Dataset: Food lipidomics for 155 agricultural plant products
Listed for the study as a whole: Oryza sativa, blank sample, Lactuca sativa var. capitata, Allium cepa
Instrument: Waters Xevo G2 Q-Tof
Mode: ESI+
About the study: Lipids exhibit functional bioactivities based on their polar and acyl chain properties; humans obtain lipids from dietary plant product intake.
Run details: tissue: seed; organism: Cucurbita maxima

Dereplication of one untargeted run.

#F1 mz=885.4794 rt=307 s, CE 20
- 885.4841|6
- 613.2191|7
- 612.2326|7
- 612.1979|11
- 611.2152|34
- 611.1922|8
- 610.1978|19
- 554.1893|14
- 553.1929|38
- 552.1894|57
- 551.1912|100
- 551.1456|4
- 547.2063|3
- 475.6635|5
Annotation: Not annotated.

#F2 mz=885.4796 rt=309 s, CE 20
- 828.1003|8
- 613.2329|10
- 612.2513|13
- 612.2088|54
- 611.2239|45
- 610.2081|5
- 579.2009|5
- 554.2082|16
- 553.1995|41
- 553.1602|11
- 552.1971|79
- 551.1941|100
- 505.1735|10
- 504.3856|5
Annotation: Unknown.

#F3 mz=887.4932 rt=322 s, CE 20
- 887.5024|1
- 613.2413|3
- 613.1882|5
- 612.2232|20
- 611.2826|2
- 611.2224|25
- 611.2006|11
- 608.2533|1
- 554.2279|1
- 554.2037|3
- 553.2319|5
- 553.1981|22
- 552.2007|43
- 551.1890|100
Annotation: No annotation.

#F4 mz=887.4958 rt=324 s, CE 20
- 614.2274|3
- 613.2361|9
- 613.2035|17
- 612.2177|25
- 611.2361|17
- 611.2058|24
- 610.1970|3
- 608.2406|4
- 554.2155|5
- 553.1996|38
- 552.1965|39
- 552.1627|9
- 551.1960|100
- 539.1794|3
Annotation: No annotation.

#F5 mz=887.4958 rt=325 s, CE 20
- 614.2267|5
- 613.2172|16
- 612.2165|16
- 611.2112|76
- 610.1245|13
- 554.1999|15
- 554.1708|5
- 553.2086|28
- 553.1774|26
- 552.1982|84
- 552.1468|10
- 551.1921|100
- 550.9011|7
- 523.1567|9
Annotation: Not annotated.

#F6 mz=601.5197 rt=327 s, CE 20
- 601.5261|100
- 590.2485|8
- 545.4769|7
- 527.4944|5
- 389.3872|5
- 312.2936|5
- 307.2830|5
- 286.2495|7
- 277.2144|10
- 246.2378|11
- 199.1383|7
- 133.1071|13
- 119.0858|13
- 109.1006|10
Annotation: Unassigned.

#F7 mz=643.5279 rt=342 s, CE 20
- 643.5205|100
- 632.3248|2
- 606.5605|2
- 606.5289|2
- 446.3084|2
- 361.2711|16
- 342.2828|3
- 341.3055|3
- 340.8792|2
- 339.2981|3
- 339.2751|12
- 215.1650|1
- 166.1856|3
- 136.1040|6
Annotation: No confident match or formula.
